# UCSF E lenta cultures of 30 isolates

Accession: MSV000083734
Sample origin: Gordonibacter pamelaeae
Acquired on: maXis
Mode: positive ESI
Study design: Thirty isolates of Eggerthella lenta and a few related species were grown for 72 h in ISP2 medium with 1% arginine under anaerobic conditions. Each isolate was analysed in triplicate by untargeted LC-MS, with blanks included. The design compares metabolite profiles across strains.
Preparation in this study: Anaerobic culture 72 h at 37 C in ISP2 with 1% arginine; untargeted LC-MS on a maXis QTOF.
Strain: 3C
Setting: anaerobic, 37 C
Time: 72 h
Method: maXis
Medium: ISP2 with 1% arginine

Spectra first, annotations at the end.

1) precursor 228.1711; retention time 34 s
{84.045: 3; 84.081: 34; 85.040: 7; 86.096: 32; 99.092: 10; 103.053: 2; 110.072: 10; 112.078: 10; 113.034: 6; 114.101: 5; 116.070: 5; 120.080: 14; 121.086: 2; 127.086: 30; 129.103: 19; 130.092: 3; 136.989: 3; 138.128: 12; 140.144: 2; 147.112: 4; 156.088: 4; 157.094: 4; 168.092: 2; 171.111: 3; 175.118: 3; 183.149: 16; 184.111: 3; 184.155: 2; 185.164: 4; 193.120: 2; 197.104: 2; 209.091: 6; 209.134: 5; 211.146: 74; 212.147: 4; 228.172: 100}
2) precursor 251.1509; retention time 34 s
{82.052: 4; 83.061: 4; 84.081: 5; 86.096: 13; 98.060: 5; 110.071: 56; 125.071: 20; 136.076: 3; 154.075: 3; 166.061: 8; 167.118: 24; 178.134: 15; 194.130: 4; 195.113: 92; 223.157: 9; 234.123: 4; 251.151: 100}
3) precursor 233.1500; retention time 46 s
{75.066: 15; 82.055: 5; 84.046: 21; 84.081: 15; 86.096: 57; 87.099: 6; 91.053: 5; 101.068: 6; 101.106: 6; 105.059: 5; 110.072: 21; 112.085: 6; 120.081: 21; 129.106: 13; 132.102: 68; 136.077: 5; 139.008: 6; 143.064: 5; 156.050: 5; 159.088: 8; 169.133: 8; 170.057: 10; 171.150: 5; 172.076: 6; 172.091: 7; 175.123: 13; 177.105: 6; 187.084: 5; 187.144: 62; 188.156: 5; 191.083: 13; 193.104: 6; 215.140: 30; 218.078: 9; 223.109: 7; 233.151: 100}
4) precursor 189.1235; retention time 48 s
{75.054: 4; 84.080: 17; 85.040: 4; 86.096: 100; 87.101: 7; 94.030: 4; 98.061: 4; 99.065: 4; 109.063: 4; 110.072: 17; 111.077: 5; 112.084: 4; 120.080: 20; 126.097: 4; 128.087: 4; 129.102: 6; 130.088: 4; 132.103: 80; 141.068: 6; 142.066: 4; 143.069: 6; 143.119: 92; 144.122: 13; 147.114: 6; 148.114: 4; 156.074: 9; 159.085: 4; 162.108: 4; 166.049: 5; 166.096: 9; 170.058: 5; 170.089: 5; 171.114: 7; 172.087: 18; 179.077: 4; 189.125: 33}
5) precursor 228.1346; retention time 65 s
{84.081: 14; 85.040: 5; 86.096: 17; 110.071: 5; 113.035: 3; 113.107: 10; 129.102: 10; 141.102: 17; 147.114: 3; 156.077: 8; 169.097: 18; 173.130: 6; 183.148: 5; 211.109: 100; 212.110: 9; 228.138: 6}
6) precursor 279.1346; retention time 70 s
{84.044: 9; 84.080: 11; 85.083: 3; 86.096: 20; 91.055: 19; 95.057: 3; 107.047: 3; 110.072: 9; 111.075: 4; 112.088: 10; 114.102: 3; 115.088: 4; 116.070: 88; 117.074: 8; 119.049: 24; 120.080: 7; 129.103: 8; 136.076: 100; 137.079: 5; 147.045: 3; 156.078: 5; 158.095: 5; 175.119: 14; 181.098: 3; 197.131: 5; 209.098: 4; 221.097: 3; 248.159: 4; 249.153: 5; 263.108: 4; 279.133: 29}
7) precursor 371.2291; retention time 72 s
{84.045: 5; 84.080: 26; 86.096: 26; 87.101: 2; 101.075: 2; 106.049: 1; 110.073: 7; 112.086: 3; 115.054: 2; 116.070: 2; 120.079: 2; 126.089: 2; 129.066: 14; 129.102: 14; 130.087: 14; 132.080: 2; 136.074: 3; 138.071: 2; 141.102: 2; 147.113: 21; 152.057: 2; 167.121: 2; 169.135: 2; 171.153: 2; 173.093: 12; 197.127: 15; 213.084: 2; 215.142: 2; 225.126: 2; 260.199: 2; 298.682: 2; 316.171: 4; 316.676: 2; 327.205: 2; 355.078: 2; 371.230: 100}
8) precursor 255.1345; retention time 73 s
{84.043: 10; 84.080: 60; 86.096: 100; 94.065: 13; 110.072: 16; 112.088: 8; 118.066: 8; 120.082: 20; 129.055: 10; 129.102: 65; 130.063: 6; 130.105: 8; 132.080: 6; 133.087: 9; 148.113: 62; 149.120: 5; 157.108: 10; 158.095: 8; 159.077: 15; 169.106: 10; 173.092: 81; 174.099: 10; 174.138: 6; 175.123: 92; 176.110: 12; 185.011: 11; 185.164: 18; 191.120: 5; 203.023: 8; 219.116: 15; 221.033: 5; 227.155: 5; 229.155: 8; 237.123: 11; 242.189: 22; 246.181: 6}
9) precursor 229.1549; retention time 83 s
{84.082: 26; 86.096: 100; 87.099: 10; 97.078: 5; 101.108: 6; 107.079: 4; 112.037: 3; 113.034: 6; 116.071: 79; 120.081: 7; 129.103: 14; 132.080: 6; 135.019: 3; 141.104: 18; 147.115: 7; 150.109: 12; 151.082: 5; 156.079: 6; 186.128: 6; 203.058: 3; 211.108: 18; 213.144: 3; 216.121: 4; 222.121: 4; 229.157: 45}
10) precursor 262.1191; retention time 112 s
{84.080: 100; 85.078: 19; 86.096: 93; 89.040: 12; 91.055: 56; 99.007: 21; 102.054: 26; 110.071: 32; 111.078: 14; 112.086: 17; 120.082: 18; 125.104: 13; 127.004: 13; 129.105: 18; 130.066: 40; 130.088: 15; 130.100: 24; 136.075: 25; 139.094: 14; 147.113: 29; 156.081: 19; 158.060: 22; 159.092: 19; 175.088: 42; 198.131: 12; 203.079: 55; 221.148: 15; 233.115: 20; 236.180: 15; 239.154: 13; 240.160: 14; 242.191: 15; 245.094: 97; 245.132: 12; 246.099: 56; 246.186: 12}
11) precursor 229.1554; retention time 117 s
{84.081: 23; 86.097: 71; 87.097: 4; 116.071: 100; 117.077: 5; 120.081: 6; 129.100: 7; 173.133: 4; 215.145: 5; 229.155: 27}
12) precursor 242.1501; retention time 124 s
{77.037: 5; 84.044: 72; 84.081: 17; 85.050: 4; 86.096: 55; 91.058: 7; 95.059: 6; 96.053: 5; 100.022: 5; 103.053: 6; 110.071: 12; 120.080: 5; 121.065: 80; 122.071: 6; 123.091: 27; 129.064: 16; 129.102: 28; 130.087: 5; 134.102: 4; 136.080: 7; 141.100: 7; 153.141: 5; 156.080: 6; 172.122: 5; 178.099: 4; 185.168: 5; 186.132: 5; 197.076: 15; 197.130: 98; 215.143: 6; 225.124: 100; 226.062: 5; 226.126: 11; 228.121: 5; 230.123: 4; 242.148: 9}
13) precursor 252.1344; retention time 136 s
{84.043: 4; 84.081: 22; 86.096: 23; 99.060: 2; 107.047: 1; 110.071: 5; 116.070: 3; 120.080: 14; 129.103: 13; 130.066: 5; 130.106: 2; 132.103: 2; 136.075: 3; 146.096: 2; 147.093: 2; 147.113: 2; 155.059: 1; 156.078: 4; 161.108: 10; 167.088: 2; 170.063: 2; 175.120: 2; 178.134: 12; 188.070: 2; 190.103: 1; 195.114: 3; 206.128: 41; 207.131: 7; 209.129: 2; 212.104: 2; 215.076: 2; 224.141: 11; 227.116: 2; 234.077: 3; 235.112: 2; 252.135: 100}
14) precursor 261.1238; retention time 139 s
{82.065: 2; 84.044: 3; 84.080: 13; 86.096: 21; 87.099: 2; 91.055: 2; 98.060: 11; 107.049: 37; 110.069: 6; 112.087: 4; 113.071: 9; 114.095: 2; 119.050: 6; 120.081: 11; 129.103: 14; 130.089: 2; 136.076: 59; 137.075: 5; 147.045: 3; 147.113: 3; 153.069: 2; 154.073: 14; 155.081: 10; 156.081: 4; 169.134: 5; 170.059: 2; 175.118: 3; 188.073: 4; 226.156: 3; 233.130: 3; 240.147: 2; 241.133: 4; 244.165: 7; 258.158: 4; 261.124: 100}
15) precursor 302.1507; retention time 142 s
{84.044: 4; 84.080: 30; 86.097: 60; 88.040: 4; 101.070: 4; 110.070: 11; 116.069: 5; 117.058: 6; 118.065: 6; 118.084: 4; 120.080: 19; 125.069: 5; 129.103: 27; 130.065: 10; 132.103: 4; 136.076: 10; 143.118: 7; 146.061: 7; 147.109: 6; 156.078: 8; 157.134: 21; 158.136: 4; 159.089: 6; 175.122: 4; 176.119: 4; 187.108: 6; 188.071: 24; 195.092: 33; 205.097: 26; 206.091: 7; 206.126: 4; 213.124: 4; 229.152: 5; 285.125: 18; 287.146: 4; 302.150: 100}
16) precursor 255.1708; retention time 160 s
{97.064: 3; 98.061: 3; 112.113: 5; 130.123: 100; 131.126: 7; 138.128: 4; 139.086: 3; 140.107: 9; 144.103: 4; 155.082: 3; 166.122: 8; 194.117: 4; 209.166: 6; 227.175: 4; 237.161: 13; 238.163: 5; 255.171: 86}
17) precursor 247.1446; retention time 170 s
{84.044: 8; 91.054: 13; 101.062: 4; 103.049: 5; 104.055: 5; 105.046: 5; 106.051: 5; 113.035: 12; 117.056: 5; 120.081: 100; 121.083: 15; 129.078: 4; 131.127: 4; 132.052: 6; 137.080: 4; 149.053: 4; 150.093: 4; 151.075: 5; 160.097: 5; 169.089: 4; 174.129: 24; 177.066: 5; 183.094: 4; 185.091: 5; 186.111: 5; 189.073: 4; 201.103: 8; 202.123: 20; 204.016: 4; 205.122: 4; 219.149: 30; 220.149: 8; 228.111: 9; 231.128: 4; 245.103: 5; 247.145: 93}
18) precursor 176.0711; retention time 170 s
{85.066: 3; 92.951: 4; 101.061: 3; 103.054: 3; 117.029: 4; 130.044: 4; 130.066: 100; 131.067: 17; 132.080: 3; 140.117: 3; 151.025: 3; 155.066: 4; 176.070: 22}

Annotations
1 (228.1711): C11H22N3O2+; most likely C11H21N3O2 as [M+H]+. No structure assigned.
Assigned peaks: 228.172 = C11H22N3O2+ precursor; 211.146 = C11H19N2O2+ (loss of NH3); 183.149 = C10H19N2O+ (loss of CH3NO); 147.112 = C6H15N2O2+ (loss of C5H7N); 138.128 = C9H16N+ (loss of C2H6N2O2); 129.103 = C6H13N2O+ (loss of C5H9NO); 127.086 = C6H11N2O+; 120.080 = C8H10N+; 116.070 = C5H10NO2+; 113.034 = C4H5N2O2+; 110.072 = C5H8N3+; 99.092 = C5H11N2+; 86.096 = C5H12N+; 85.040 = C3H5N2O+; 84.081 = C5H10N+
Structure candidates for C11H21N3O2 [M+H]+, most likely first: CC(C)CC1NC(=O)C(CCCN)NC1=O (in silico) (6%); 3-(4-aminobutyl)-6-propan-2-ylpiperazine-2,5-dione, CC(C)C1NC(=O)C(CCCCN)NC1=O (in silico) (4%); none of these (90%)
2 (251.1509): C12H19N4O2+; most likely C12H18N4O2 as [M+H]+. No structure assigned.
Assigned peaks: 251.151 = C12H19N4O2+ precursor; 234.123 = C12H16N3O2+ (loss of NH3); 223.157 = C11H19N4O+ (loss of CO); 195.113 = C10H15N2O2+ (loss of C2H4N2); 194.130 = C10H16N3O+ (loss of C2H3NO); 178.134 = C10H16N3+ (loss of C2H3NO2); 167.118 = C9H15N2O+ (loss of C3H4N2O); 166.061 = C7H8N3O2+ (loss of C5H11N); 125.071 = C6H9N2O+; 110.071 = C5H8N3+; 98.060 = C5H8NO+; 86.096 = C5H12N+; 84.081 = C5H10N+; 83.061 = C4H7N2+
Structure candidates for C12H18N4O2 [M+H]+, most likely first: Cyclo(histidyl-leucyl), CC(C)CC1NC(=O)C(Cc2cnc[nH]2)NC1=O (37%); none of these (63%)
3 (233.1500): C10H21N2O4+; most likely C10H20N2O4 as [M+H]+. No structure assigned.
Assigned peaks: 233.151 = C10H21N2O4+ precursor; 215.140 = C10H19N2O3+ (loss of H2O); 187.144 = C9H19N2O2+ (loss of CH2O2); 171.150 = C9H19N2O+ (loss of CH2O3); 169.133 = C9H17N2O+ (loss of CH2O2 + H2O); 136.077 = C8H10NO+ (loss of C2H11NO3); 132.102 = C6H14NO2+; 120.081 = C8H10N+; 91.053 = C7H7+; 86.096 = C5H12N+; 84.081 = C5H10N+; 84.046 = C4H6NO+
Structure candidates for C10H20N2O4 [M+H]+, most likely first: Threonylleucine, CC(C)CC(NC(=O)C(N)C(C)O)C(=O)O (6%); Thr-Ile, CCC(C)C(NC(=O)C(N)C(C)O)C(=O)O (4%); none of these (90%)
4 (189.1235): [M+H]+ of C8H16N2O3. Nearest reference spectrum Gly-Leu, CC(C)CC(NC(=O)CN)C(=O)O; the fit is partial, so an isomer is as likely. Ambiguous: Gly-Ile (CCC(C)C(NC(=O)CN)C(=O)O) fits too.
Assigned peaks: 189.125 = C8H17N2O3+ precursor; 171.114 = C8H15N2O2+ (loss of H2O); 143.119 = C7H15N2O+ (loss of CH2O2); 132.103 = C6H14NO2+ (loss of C2H3NO); 86.096 = C5H12N+
5 (228.1346): C10H18N3O3+; most likely C10H17N3O3 as [M+H]+. No structure assigned.
Assigned peaks: 211.109 = C10H15N2O3+ (loss of NH3); 173.130 = C8H17N2O2+ (loss of C2HNO); 169.097 = C8H13N2O2+ (loss of C2H5NO); 156.077 = C6H10N3O2+ (loss of C4H8O); 141.102 = C7H13N2O+ (loss of C3H5NO2); 129.102 = C6H13N2O+ (loss of C4H5NO2); 113.107 = C6H13N2+; 110.071 = C5H8N3+; 86.096 = C5H12N+; 85.040 = C3H5N2O+; 84.081 = C5H10N+
Structure candidates for C10H17N3O3 [M+H]+, most likely first: Cordycedipeptide A, CCC(C)C1NC(=O)C(CC(N)=O)NC1=O (39%); CC(C)CC1NC(=O)C(CC(N)=O)NC1=O (20%); none of these (41%)
6 (279.1346): [M+H]+ of C14H18N2O4. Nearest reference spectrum tyrosyl-proline, NC(Cc1ccc(O)cc1)C(=O)N1CCCC1C(=O)O; the fit is partial, so an isomer is as likely.
Assigned peaks: 279.133 = C14H19N2O4+ precursor; 136.076 = C8H10NO+; 119.049 = C8H7O+; 116.070 = C5H10NO2+; 91.055 = C7H7+; 86.096 = C5H12N+; 84.080 = C5H10N+; 84.044 = C4H6NO+
7 (371.2291): The ion is C17H31N4O5+.
Assigned peaks: 371.230 = C17H31N4O5+ precursor; 173.093 = C7H13N2O3+; 147.113 = C6H15N2O2+; 141.102 = C7H13N2O+; 136.074 = C6H8N4+•; 132.080 = C9H10N+; 130.087 = C6H12NO2+; 129.102 = C6H13N2O+; 129.066 = C5H9N2O2+; 116.070 = C5H10NO2+; 115.054 = C9H7+; 112.086 = C5H10N3+; 106.049 = C3H8NO3+; 86.096 = C5H12N+; 84.080 = C5H10N+; 84.045 = C4H6NO+
Structure candidates, most likely first: Pyroglutamylisoleucyllysine, CCC(C)C(NC(=O)C1CCC(=O)N1)C(=O)NC(CCCCN)C(=O)O as [M+H]+ (21%); PyroGlu-Leu-Lys, CC(C)CC(NC(=O)C1CCC(=O)N1)C(=O)NC(CCCCN)C(=O)O as [M+H]+ (7%); glutamylisoleucyllysine, CCC(C)C(NC(=O)C(N)CCC(=O)O)C(=O)NC(CCCCN)C(=O)O as [M+H-H2O]+ (4%); glutamylleucyllysine, CC(C)CC(NC(=O)C(N)CCC(=O)O)C(=O)NC(CCCCN)C(=O)O as [M+H-H2O]+ (4%); none of these (64%)
8 (255.1345): Best ion formula, uncertain: C12H19N2O4+.
Assigned peaks: 237.123 = C12H17N2O3+ (loss of H2O); 175.123 = C11H15N2+ (loss of CH4O4); 173.092 = C7H13N2O3+ (loss of C5H6O); 159.077 = C6H11N2O3+ (loss of C6H8O); 148.113 = C10H14N+; 133.087 = C6H13O3+; 132.080 = C9H10N+; 129.102 = C6H13N2O+; 129.055 = C6H9O3+; 120.082 = C8H10N+; 118.066 = C8H8N+; 94.065 = C6H8N+; 86.096 = C5H12N+; 84.080 = C5H10N+
9 (229.1549): C11H21N2O3+; most likely C11H20N2O3 as [M+H]+. No structure assigned. Class: Carboxylic acids and derivatives.
Assigned peaks: 229.157 = C11H21N2O3+ precursor; 141.104 = C7H13N2O+ (loss of C4H8O2); 129.103 = C6H13N2O+; 120.081 = C8H10N+; 116.071 = C5H10NO2+; 113.034 = C4H5N2O2+; 101.108 = C5H13N2+; 86.096 = C5H12N+; 84.082 = C5H10N+
10 (262.1191): Best ion formula, uncertain: C13H16N3O3+.
Assigned peaks: 246.099 = C13H14N2O3+•; 245.094 = C13H13N2O3+ (loss of NH3); 233.115 = C12H15N3O2+•; 175.088 = C10H11N2O+ (loss of C3H5NO2); 159.092 = C10H11N2+; 158.060 = C10H8NO+; 156.081 = C11H10N+; 136.075 = C8H10NO+; 130.066 = C9H8N+; 110.071 = C5H8N3+; 102.054 = C4H8NO2+; 91.055 = C7H7+; 86.096 = C5H12N+; 84.080 = C5H10N+
11 (229.1554): C11H21N2O3+; most likely C11H20N2O3 as [M+H]+. No structure assigned. Class: Carboxylic acids and derivatives.
Assigned peaks: 229.155 = C11H21N2O3+ precursor; 120.081 = C8H10N+; 116.071 = C5H10NO2+; 86.097 = C5H12N+; 84.081 = C5H10N+
Structure candidates for C11H20N2O3 [M+H]+, most likely first: H-Ile-Pro-OH, CCC(C)C(N)C(=O)N1CCCC1C(=O)O (18%); Leucylproline, CC(C)CC(N)C(=O)N1CCCC1C(=O)O (14%); none of these (68%)
12 (242.1501): C11H20N3O3+; most likely C11H19N3O3 as [M+H]+. No structure assigned.
Assigned peaks: 242.148 = C11H20N3O3+ precursor; 225.124 = C11H17N2O3+ (loss of NH3); 197.130 = C10H17N2O2+ (loss of CH3NO); 130.087 = C6H12NO2+; 129.102 = C6H13N2O+; 123.091 = C7H11N2+; 121.065 = C8H9O+; 110.071 = C5H8N3+; 86.096 = C5H12N+; 84.081 = C5H10N+; 84.044 = C4H6NO+
Structure candidates for C11H19N3O3 [M+H]+, most likely first: CC(C)CC1NC(=O)C(CCC(N)=O)NC1=O (34%); none of these (66%)
13 (252.1344): C12H18N3O3+; most likely C12H17N3O3 as [M+H]+. No structure assigned.
Assigned peaks: 252.135 = C12H18N3O3+ precursor; 224.141 = C11H18N3O2+ (loss of CO); 212.104 = C9H14N3O3+ (loss of C3H4); 209.129 = C11H17N2O2+ (loss of HNCO); 206.128 = C11H16N3O+ (loss of CH2O2); 195.114 = C10H15N2O2+ (loss of C2H3NO); 188.070 = C11H10NO2+ (loss of CH8N2O); 178.134 = C10H16N3+ (loss of C2H2O3); 161.108 = C10H13N2+ (loss of C2H5NO3); 156.078 = C6H10N3O2+ (loss of C6H8O); 147.113 = C6H15N2O2+; 146.096 = C10H12N+; 136.075 = C8H10NO+; 130.066 = C9H8N+; 129.103 = C6H13N2O+; 120.080 = C8H10N+; 110.071 = C5H8N3+; 86.096 = C5H12N+; 84.081 = C5H10N+
14 (261.1238): [M+H]+ of C14H16N2O3: cyclo(tyrosyl-prolyl), O=C1NC(Cc2ccc(O)cc2)C(=O)N2CCCC12, or an isomer much like it.
Assigned peaks: 261.124 = C14H17N2O3+ precursor; 233.130 = C13H17N2O2+ (loss of CO); 156.081 = C11H10N+; 155.081 = C7H11N2O2+; 154.073 = C7H10N2O2+•; 147.045 = C9H7O2+; 136.076 = C8H10NO+; 129.103 = C6H13N2O+; 120.081 = C8H10N+; 119.050 = C8H7O+; 113.071 = C5H9N2O+; 107.049 = C7H7O+; 98.060 = C5H8NO+; 86.096 = C5H12N+; 84.080 = C5H10N+; 84.044 = C4H6NO+
Structure candidates for C14H16N2O3 [M+H]+, most likely first: cyclo(tyrosyl-prolyl), O=C1NC(Cc2ccc(O)cc2)C(=O)N2CCCC12 (93%); none of these (7%)
15 (302.1507): C16H20N3O3+; most likely C16H19N3O3 as [M+H]+. No structure assigned. Class: Carboxylic acids and derivatives.
Assigned peaks: 302.150 = C16H20N3O3+ precursor; 285.125 = C16H17N2O3+ (loss of NH3); 213.124 = C10H17N2O3+ (loss of C6H3N); 205.097 = C11H13N2O2+ (loss of C5H7NO); 195.092 = C13H11N2+; 188.071 = C11H10NO2+; 187.108 = C8H15N2O3+; 176.119 = C10H14N3+; 156.078 = C6H10N3O2+; 146.061 = C9H8NO+; 143.118 = C7H15N2O+; 136.076 = C8H10NO+; 132.103 = C6H14NO2+; 130.065 = C9H8N+; 129.103 = C6H13N2O+; 120.080 = C8H10N+; 118.065 = C8H8N+; 117.058 = C8H7N+•; 101.070 = C4H9N2O+; 88.040 = C3H6NO2+; 86.097 = C5H12N+; 84.080 = C5H10N+; 84.044 = C4H6NO+
Structure candidates for C16H19N3O3 [M+H]+, most likely first: prolyltryptophan, O=C(O)C(Cc1c[nH]c2ccccc12)NC(=O)C1CCCN1 (47%); none of these (53%)
16 (255.1708): C13H23N2O3+; most likely C13H22N2O3 as [M+H]+. No structure assigned.
Assigned peaks: 255.171 = C13H23N2O3+ precursor; 237.161 = C13H21N2O2+ (loss of H2O); 227.175 = C12H23N2O2+ (loss of CO); 209.166 = C12H21N2O+ (loss of CH2O2); 194.117 = C11H16NO2+ (loss of C2H7NO); 166.122 = C10H16NO+ (loss of C3H7NO2); 140.107 = C8H14NO+; 130.123 = C7H16NO+; 112.113 = C7H14N+
Structure candidates for C13H22N2O3 [M+H]+, most likely first: CCC(C)C1C(=O)N2CCCC2C(=O)N1CCO (in silico) (9%); CCC1(CC)C(=O)N2CCCC2C(=O)N1CCO (in silico) (3%); CCC(C)C(O)CN1CC(=O)N2CCCC2C1=O (3%); none of these (85%)
17 (247.1446): The ion is C14H19N2O2+.
Assigned peaks: 247.145 = C14H19N2O2+ precursor; 219.149 = C13H19N2O+ (loss of CO); 205.122 = C13H17O2+ (loss of CH2N2); 202.123 = C13H16NO+ (loss of CH3NO); 201.103 = C12H13N2O+ (loss of C2H6O); 177.066 = C9H9N2O2+ (loss of C5H10); 174.129 = C12H16N+ (loss of C2H3NO2); 151.075 = C9H11O2+ (loss of C5H8N2); 120.081 = C8H10N+; 113.035 = C4H5N2O2+; 91.054 = C7H7+; 84.044 = C4H6NO+
18 (176.0711): C10H10NO2+; most likely C10H9NO2 as [M+H]+. No structure assigned.
Assigned peaks: 176.070 = C10H10NO2+ precursor; 130.066 = C9H8N+ (loss of CH2O2)
